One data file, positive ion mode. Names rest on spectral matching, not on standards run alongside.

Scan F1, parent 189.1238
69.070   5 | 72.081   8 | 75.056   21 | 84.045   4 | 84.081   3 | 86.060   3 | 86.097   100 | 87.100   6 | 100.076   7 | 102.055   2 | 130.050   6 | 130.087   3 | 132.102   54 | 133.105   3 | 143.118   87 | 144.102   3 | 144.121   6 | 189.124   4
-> Likely formula C8H16N2O3 ([M+H]+, ion C8H17N2O3+). Likely class: Carboxylic acids and derivatives. (p = 0.94). Elutes at 0.6 min.
Possible structures for C8H16N2O3 [M+H]+ (probability): 15% Gly-Ile, CCC(C)C(NC(=O)CN)C(=O)O | 12% Gly-Leu, CC(C)CC(NC(=O)CN)C(=O)O | 73% none of these
Assigned peaks: 69.070 = C5H9+ | 72.081 = C4H10N+ | 75.056 = C2H7N2O+ | 86.097 = C5H12N+ | 100.076 = C5H10NO+ | 130.050 = C5H8NO3+ | 132.102 = C6H14NO2+ | 143.118 = C7H15N2O+ | 189.124 = precursor

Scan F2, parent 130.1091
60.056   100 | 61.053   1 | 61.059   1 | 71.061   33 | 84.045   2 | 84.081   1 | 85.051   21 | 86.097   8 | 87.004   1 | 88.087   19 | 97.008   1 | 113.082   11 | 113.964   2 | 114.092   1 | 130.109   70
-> Ion formula C4H12N5+; adduct and structure open. (p = 1.00). Elutes at 0.6 min.
Assigned peaks: 71.061 = C3H7N2+ | 88.087 = C3H10N3+ | 113.082 = C4H9N4+ | 130.109 = precursor

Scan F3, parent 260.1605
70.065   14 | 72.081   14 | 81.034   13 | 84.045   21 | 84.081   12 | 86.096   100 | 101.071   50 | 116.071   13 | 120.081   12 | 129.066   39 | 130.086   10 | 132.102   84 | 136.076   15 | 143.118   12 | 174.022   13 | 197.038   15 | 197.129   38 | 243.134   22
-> Likely formula C11H21N3O4 ([M+H]+, ion C11H22N3O4+). (p = 0.95). Elutes at 0.8 min.
Assigned peaks: 70.065 = C4H8N+ | 72.081 = C4H10N+ | 81.034 = C5H5O+ | 84.045 = C4H6NO+ | 84.081 = C5H10N+ | 86.096 = C5H12N+ | 101.071 = C4H9N2O+ | 116.071 = C5H10NO2+ | 120.081 = C8H10N+ | 129.066 = C5H9N2O2+ | 130.086 = C6H12NO2+ | 132.102 = C6H14NO2+ | 136.076 = C8H10NO+ | 143.118 = C7H15N2O+ | 197.129 = C10H17N2O2+ | 243.134 = C11H19N2O4+

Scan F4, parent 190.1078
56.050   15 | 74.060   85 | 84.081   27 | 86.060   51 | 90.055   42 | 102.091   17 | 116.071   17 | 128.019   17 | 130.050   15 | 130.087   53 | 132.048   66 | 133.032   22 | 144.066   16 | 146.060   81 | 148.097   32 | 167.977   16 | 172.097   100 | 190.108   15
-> Ion formula C8H16NO4+; adduct and structure open. (p = 1.00). Elutes at 0.8 min.
Assigned peaks: 56.050 = C3H6N+ | 74.060 = C3H8NO+ | 84.081 = C5H10N+ | 86.060 = C4H8NO+ | 90.055 = C3H8NO2+ | 102.091 = C5H12NO+ | 116.071 = C5H10NO2+ | 130.050 = C5H8NO3+ | 130.087 = C6H12NO2+ | 144.066 = C6H10NO3+ | 148.097 = C6H14NO3+ | 172.097 = C8H14NO3+ | 190.108 = precursor

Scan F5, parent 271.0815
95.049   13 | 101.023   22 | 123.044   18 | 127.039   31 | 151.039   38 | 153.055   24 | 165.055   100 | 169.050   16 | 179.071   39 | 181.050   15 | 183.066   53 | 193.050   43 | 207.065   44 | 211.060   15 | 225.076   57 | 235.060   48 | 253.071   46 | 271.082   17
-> Ion formula C12H15O7+; adduct and structure open. (p = 1.00). Elutes at 0.9 min.
Assigned peaks: 95.049 = C6H7O+ | 101.023 = C4H5O3+ | 123.044 = C7H7O2+ | 127.039 = C6H7O3+ | 151.039 = C8H7O3+ | 153.055 = C8H9O3+ | 165.055 = C9H9O3+ | 169.050 = C8H9O4+ | 179.071 = C10H11O3+ | 181.050 = C9H9O4+ | 183.066 = C9H11O4+ | 193.050 = C10H9O4+ | 207.065 = C11H11O4+ | 211.060 = C10H11O5+ | 225.076 = C11H13O5+ | 235.060 = C12H11O5+ | 253.071 = C12H13O6+ | 271.082 = precursor

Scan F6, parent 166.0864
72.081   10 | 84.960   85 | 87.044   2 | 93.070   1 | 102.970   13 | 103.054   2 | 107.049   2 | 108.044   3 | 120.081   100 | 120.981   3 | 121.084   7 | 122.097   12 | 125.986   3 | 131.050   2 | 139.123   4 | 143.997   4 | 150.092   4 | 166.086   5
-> Ion formula C9H12NO2+; adduct and structure open. May be an in-source fragment. (p = 1.00). Elutes at 0.9 min.
Assigned peaks: 120.081 = C8H10N+ | 122.097 = C8H12N+ | 166.086 = precursor

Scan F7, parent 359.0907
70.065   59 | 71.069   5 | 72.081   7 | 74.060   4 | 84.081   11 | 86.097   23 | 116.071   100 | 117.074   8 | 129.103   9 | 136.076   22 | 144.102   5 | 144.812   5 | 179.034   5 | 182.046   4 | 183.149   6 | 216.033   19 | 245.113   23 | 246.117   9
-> Likely formula C14H18N2O7S ([M+H]+, ion C14H19N2O7S+). Likely class: Carboxylic acids and derivatives. (p = 0.97). Elutes at 0.9 min.
Possible structures for C14H18N2O7S [M+H]+ (probability): 21% NC(Cc1ccc(OS(=O)(=O)O)cc1)C(=O)N1CCCC1C(=O)O (in silico) | 79% none of these
Assigned peaks: 70.065 = C4H8N+ | 72.081 = C4H10N+ | 74.060 = C3H8NO+ | 84.081 = C5H10N+ | 86.097 = C5H12N+ | 116.071 = C5H10NO2+ | 129.103 = C6H13N2O+ | 136.076 = C8H10NO+ | 144.102 = C7H14NO2+ | 179.034 = C9H7O4+ | 182.046 = C8H8NO4+ | 216.033 = C8H10NO4S+ | 245.113 = C10H17N2O5+

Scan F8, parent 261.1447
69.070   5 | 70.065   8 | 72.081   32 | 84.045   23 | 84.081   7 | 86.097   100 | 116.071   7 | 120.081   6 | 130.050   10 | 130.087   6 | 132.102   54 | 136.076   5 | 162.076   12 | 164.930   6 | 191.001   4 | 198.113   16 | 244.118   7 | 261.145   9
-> Likely formula C11H20N2O5 ([M+H]+, ion C11H21N2O5+). Likely class: Carboxylic acids and derivatives. (p = 0.99). Elutes at 0.9 min.
Possible structures for C11H20N2O5 [M+H]+ (probability): 26% gamma-Glutamylleucine, CC(C)CC(NC(=O)CCC(N)C(=O)O)C(=O)O | 25% gamma-Glu-Ile, CCC(C)C(NC(=O)CCC(N)C(=O)O)C(=O)O | 4% 2-[[(4S)-4-amino-4-carboxybutanoyl]amino]hexanoic acid, CCCCC(NC(=O)CCC(N)C(=O)O)C(=O)O | 45% none of these
Assigned peaks: 69.070 = C5H9+ | 70.065 = C4H8N+ | 72.081 = C4H10N+ | 84.045 = C4H6NO+ | 84.081 = C5H10N+ | 86.097 = C5H12N+ | 116.071 = C5H10NO2+ | 120.081 = C8H10N+ | 130.050 = C5H8NO3+ | 130.087 = C6H12NO2+ | 132.102 = C6H14NO2+ | 136.076 = C8H10NO+ | 162.076 = C6H12NO4+ | 198.113 = C10H16NO3+ | 244.118 = C11H18NO5+ | 261.145 = precursor

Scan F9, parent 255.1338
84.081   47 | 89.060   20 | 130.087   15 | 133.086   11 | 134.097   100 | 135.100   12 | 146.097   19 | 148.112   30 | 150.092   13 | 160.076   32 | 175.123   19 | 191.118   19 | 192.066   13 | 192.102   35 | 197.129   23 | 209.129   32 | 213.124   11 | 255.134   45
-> Ion formula C12H19N2O4+; adduct and structure open. (p = 0.99). Elutes at 1.0 min.
Assigned peaks: 84.081 = C5H10N+ | 89.060 = C4H9O2+ | 130.087 = C6H12NO2+ | 133.086 = C6H13O3+ | 134.097 = C9H12N+ | 146.097 = C10H12N+ | 148.112 = C10H14N+ | 150.092 = C9H12NO+ | 160.076 = C10H10NO+ | 175.123 = C11H15N2+ | 191.118 = C11H15N2O+ | 192.066 = C10H10NO3+ | 192.102 = C11H14NO2+ | 197.129 = C10H17N2O2+ | 209.129 = C11H17N2O2+ | 213.124 = C10H17N2O3+ | 255.134 = precursor

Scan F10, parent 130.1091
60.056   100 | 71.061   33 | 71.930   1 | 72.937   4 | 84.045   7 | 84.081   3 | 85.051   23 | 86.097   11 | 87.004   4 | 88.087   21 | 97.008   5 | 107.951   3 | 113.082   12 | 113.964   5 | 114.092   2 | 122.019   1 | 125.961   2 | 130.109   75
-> Likely formula C4H11N5 ([M+H]+, ion C4H12N5+). Likely class: Organonitrogen compounds. (p = 0.98). Elutes at 1.0 min.
Assigned peaks: 71.061 = C3H7N2+ | 88.087 = C3H10N3+ | 113.082 = C4H9N4+ | 130.109 = precursor

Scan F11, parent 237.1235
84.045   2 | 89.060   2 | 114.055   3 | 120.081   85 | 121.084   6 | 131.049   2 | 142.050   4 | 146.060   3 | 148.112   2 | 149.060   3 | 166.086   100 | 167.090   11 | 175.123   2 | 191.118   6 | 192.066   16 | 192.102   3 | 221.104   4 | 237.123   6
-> Ion formula C12H17N2O3+; adduct and structure open. Likely class: Carboxylic acids and derivatives. (p = 1.00). Elutes at 1.0 min.
Possible structures for C12H16N2O3 [M+H]+ (probability): 29% Ala-phe, CC(N)C(=O)NC(Cc1ccccc1)C(=O)O | 8% 2-(ethylcarbamoylamino)-3-phenylpropanoic acid, CCNC(=O)NC(Cc1ccccc1)C(=O)O | 3% beta-Ala-Phe, NCCC(=O)NC(Cc1ccccc1)C(=O)O | 60% none of these
Assigned peaks: 120.081 = C8H10N+ | 166.086 = C9H12NO2+ | 191.118 = C11H15N2O+ | 192.066 = C10H10NO3+ | 237.123 = precursor

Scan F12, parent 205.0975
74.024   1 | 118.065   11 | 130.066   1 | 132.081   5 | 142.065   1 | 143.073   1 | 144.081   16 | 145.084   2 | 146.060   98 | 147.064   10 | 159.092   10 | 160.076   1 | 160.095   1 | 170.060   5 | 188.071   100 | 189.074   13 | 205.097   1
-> Tryptophan, C11H12N2O2, [M+H]+, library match (level 2). SMILES c1(CC(N)C(=O)O)c[nH]c2ccccc12 The isomer O=C(O)CNCc1c[nH]c2ccccc12 fits about as well. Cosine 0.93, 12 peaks. Elutes at 1.0 min.
Assigned peaks: 74.024 = C2H4NO2+ | 118.065 = C8H8N+ | 130.066 = C9H8N+ | 132.081 = C9H10N+ | 142.065 = C10H8N+ | 144.081 = C10H10N+ | 146.060 = C9H8NO+ | 159.092 = C10H11N2+ | 160.076 = C10H10NO+ | 170.060 = C11H8NO+ | 188.071 = C11H10NO2+ | 205.097 = precursor

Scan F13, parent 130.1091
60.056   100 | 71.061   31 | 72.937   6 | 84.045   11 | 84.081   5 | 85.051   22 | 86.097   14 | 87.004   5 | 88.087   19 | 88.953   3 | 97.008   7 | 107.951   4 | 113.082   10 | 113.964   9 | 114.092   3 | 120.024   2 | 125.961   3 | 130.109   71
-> Likely formula C4H11N5 ([M+H]+, ion C4H12N5+). Likely class: Organonitrogen compounds. (p = 0.98). Elutes at 1.2 min.
Assigned peaks: 71.061 = C3H7N2+ | 88.087 = C3H10N3+ | 113.082 = C4H9N4+ | 130.109 = precursor

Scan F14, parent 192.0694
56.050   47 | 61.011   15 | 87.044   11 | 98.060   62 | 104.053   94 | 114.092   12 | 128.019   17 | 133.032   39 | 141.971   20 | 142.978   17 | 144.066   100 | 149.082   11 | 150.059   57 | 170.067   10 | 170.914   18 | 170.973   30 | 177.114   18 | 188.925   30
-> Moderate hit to N-acetyl-dl-methionine, CSCCC(N=C(C)O)C(=O)O; C7H13NO3S as [M+H]+. The formula is firmer than the structure. Alternative with the same formula: CCCC(=O)NC(CS)C(=O)O. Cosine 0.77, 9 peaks. Elutes at 1.3 min.
Assigned peaks: 56.050 = C3H6N+ | 61.011 = C2H5S+ | 98.060 = C5H8NO+ | 104.053 = C4H10NS+ | 133.032 = C5H9O2S+ | 144.066 = C6H10NO3+ | 150.059 = C5H12NO2S+

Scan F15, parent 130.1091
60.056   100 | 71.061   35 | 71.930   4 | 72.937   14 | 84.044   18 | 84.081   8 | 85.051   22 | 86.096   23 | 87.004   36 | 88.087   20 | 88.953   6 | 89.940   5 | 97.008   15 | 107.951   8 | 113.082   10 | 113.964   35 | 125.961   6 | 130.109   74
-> Likely formula C4H11N5 ([M+H]+, ion C4H12N5+). Likely class: Organonitrogen compounds. (p = 0.99). Elutes at 1.3 min.
Assigned peaks: 71.061 = C3H7N2+ | 88.087 = C3H10N3+ | 113.082 = C4H9N4+ | 130.109 = precursor

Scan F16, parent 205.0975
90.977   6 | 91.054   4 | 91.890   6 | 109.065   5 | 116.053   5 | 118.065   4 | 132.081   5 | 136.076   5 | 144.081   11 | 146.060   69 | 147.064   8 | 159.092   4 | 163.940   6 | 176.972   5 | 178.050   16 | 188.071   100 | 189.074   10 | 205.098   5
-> C11H12N2O2, [M+H]+: Tryptophan or an isomer (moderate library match). NC(Cc1c[nH]c2ccccc12)C(=O)O The isomer O=C(O)CNCc1c[nH]c2ccccc12 fits about as well. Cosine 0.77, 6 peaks. Elutes at 1.3 min.
Assigned peaks: 118.065 = C8H8N+ | 132.081 = C9H10N+ | 144.081 = C10H10N+ | 146.060 = C9H8NO+ | 159.092 = C10H11N2+ | 188.071 = C11H10NO2+ | 205.098 = precursor

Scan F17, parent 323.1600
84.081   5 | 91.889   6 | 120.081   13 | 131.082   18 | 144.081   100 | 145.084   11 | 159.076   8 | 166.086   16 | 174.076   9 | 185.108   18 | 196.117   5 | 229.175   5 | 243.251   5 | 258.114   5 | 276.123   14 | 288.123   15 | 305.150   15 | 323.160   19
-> Likely formula C16H22N2O5 ([M+H]+, ion C16H23N2O5+). (p = 0.91). Elutes at 1.4 min.
Possible structures for C16H22N2O5 [M+H]+ (probability): 7% OCC1OC(O)C(NCCc2c[nH]c3ccccc23)C(O)C1O (in silico) | 6% NCCc1cn(C2OC(CO)C(O)C(O)C2O)c2ccccc12 | 3% OCC1OC(NCCc2c[nH]c3ccccc23)C(O)C(O)C1O (in silico) | 84% none of these
Assigned peaks: 84.081 = C5H10N+ | 120.081 = C8H10N+ | 131.082 = C5H11N2O2+ | 144.081 = C10H10N+ | 159.076 = C6H11N2O3+ | 166.086 = C9H12NO2+ | 174.076 = C7H12NO4+ | 185.108 = C12H13N2+ | 276.123 = C15H18NO4+ | 288.123 = C16H18NO4+ | 305.150 = C16H21N2O4+ | 323.160 = precursor

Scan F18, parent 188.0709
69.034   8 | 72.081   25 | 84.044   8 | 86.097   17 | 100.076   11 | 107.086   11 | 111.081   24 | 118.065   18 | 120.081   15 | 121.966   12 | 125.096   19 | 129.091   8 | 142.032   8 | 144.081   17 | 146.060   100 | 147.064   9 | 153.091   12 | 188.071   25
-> Ion formula C11H10NO2+; adduct and structure open. (p = 0.98). Elutes at 1.4 min.
Assigned peaks: 69.034 = C4H5O+ | 84.044 = C4H6NO+ | 118.065 = C8H8N+ | 144.081 = C10H10N+ | 146.060 = C9H8NO+ | 188.071 = precursor

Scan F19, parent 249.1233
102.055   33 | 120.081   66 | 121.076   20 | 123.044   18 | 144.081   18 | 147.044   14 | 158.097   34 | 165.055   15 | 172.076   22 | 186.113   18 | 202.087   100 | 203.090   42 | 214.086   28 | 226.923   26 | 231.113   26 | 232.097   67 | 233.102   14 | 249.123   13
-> Ion formula C13H17N2O3+; adduct and structure open. (p = 0.99). Elutes at 1.4 min.
Assigned peaks: 102.055 = C4H8NO2+ | 120.081 = C8H10N+ | 121.076 = C7H9N2+ | 123.044 = C7H7O2+ | 144.081 = C10H10N+ | 147.044 = C9H7O2+ | 158.097 = C11H12N+ | 165.055 = C9H9O3+ | 172.076 = C11H10NO+ | 202.087 = C12H12NO2+ | 214.086 = C13H12NO2+ | 231.113 = C13H15N2O2+ | 232.097 = C13H14NO3+ | 249.123 = precursor

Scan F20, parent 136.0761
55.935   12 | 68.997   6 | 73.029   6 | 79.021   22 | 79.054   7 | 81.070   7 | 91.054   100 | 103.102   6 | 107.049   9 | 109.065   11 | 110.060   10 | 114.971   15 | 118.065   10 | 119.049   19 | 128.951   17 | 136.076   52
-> Ion formula C8H10NO+; adduct and structure open. May be an in-source fragment. (p = 1.00). Elutes at 1.4 min.
Assigned peaks: 79.054 = C6H7+ | 81.070 = C6H9+ | 91.054 = C7H7+ | 107.049 = C7H7O+ | 109.065 = C7H9O+ | 110.060 = C6H8NO+ | 118.065 = C8H8N+ | 119.049 = C8H7O+ | 136.076 = precursor

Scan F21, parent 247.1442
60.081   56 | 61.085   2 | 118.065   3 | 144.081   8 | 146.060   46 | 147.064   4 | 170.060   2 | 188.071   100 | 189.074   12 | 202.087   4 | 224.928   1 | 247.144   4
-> [M+H]+ of Hypaphorine (C14H18N2O2); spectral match. C[N+](C)(C)C(Cc1c[nH]c2ccccc12)C(=O)[O-]. Class: Organic acids and derivatives > Carboxylic acids and derivatives. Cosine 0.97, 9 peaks. Elutes at 1.5 min.
Assigned peaks: 60.081 = C3H10N+ protonated trimethylamine | 118.065 = C8H8N+ | 144.081 = C10H10N+ | 146.060 = C9H8NO+ | 170.060 = C11H8NO+ | 188.071 = C11H10NO2+ | 247.144 = precursor

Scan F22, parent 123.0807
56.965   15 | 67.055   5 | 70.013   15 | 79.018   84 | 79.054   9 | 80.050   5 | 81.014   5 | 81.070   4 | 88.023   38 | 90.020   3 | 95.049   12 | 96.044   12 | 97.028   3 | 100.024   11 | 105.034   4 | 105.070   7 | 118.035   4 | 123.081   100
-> Likely formula C8H10O ([M+H]+, ion C8H11O+). (p = 0.96). Elutes at 1.5 min.
Assigned peaks: 67.055 = C5H7+ | 79.018 = C5H3O+ | 79.054 = C6H7+ | 81.070 = C6H9+ | 95.049 = C6H7O+ | 105.070 = C8H9+ | 123.081 = precursor

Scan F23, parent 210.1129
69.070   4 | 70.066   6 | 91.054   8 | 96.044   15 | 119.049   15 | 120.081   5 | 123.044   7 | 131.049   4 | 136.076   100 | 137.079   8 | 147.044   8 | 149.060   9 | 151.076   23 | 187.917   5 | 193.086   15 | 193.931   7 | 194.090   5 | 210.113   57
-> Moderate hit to Tyrosine ethyl ester, CCOC(=O)C(N)Cc1ccc(O)cc1; C11H15NO3 as [M+H]+. The formula is firmer than the structure. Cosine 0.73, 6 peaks. Elutes at 1.5 min.
Assigned peaks: 91.054 = C7H7+ | 119.049 = C8H7O+ | 123.044 = C7H7O2+ | 136.076 = C8H10NO+ | 147.044 = C9H7O2+ | 151.076 = C9H11O2+ | 193.086 = C11H13O3+ | 210.113 = precursor

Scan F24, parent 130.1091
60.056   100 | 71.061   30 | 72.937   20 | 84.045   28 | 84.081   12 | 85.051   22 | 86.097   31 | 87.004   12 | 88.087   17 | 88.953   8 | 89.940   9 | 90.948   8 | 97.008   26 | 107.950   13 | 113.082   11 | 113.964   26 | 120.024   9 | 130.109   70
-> Likely formula C4H11N5 ([M+H]+, ion C4H12N5+). Likely class: Organonitrogen compounds. (p = 0.95). Elutes at 1.7 min.
Assigned peaks: 71.061 = C3H7N2+ | 88.087 = C3H10N3+ | 113.082 = C4H9N4+ | 130.109 = precursor

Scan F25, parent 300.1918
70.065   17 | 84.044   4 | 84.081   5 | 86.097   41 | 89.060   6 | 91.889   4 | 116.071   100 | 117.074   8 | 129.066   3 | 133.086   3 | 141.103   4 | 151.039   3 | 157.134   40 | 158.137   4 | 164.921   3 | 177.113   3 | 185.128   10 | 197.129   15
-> Likely formula C14H25N3O4 ([M+H]+, ion C14H26N3O4+). Likely class: Carboxylic acids and derivatives. (p = 0.97). Elutes at 1.7 min.
Possible structures for C14H25N3O4 [M+H]+ (probability): 11% Ala-Ile-Pro, CCC(C)C(NC(=O)C(C)N)C(=O)N1CCCC1C(=O)O | 9% Ala-Leu-Pro, CC(C)CC(NC(=O)C(C)N)C(=O)N1CCCC1C(=O)O | 80% none of these
Assigned peaks: 70.065 = C4H8N+ | 84.044 = C4H6NO+ | 84.081 = C5H10N+ | 86.097 = C5H12N+ | 116.071 = C5H10NO2+ | 157.134 = C8H17N2O+ | 185.128 = C9H17N2O2+ | 197.129 = C10H17N2O2+

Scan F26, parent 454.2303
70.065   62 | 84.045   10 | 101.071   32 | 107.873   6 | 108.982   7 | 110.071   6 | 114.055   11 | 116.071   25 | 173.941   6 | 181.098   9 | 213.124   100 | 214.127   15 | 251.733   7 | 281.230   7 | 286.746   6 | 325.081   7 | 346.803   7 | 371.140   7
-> Likely formula C20H31N5O7 ([M+H]+, ion C20H32N5O7+). Likely class: Polypeptides. (p = 0.95). Elutes at 1.8 min.
Possible structures for C20H31N5O7 [M+H]+ (probability): 22% CC(=O)NC(C)C(=O)NC(CCC(N)=O)C(=O)N1CCCC1C(=O)N1CCCC1C(=O)O (in silico) | 78% none of these
Assigned peaks: 70.065 = C4H8N+ | 84.045 = C4H6NO+ | 101.071 = C4H9N2O+ | 110.071 = C5H8N3+ | 114.055 = C5H8NO2+ | 116.071 = C5H10NO2+ | 181.098 = C9H13N2O2+ | 213.124 = C10H17N2O3+

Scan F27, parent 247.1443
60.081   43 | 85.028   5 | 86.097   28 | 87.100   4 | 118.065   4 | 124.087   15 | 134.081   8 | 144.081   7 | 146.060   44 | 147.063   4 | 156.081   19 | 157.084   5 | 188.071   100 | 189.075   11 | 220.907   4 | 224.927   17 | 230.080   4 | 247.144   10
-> Level 3: C14H18N2O2 | [M+H]+ | Hypaphorine or isomer | [nH]1cc(CC(C(=O)[O-])[N+](C)(C)C)c2ccccc12. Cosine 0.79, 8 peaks. Elutes at 1.8 min.
Assigned peaks: 60.081 = C3H10N+ | 118.065 = C8H8N+ | 144.081 = C10H10N+ | 146.060 = C9H8NO+ | 156.081 = C11H10N+ | 188.071 = C11H10NO2+ | 247.144 = precursor

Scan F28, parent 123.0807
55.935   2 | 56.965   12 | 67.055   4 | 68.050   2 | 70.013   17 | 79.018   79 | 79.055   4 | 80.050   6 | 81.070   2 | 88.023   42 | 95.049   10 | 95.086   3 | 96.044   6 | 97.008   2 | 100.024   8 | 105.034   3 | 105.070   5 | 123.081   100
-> Likely formula C8H10O ([M+H]+, ion C8H11O+). (p = 0.97). Elutes at 1.9 min.
Assigned peaks: 67.055 = C5H7+ | 79.018 = C5H3O+ | 79.055 = C6H7+ | 95.049 = C6H7O+ | 105.070 = C8H9+ | 123.081 = precursor

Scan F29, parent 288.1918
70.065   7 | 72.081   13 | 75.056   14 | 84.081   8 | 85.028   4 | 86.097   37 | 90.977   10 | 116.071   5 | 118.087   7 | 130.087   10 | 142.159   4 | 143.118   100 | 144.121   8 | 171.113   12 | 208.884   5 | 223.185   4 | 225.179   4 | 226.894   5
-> Likely formula C13H25N3O4 ([M+H]+, ion C13H26N3O4+). (p = 0.96). Elutes at 1.9 min.
Possible structures for C13H25N3O4 [M+H]+ (probability): 21% Gly-Ile-Val, CCC(C)C(NC(=O)CN)C(=O)NC(C(=O)O)C(C)C | 10% Gly-Leu-Val, CC(C)CC(NC(=O)CN)C(=O)NC(C(=O)O)C(C)C | 69% none of these
Assigned peaks: 70.065 = C4H8N+ | 72.081 = C4H10N+ | 75.056 = C2H7N2O+ | 84.081 = C5H10N+ | 85.028 = C4H5O2+ | 86.097 = C5H12N+ | 116.071 = C5H10NO2+ | 118.087 = C5H12NO2+ | 130.087 = C6H12NO2+ | 142.159 = C9H20N+ | 143.118 = C7H15N2O+ | 171.113 = C8H15N2O2+

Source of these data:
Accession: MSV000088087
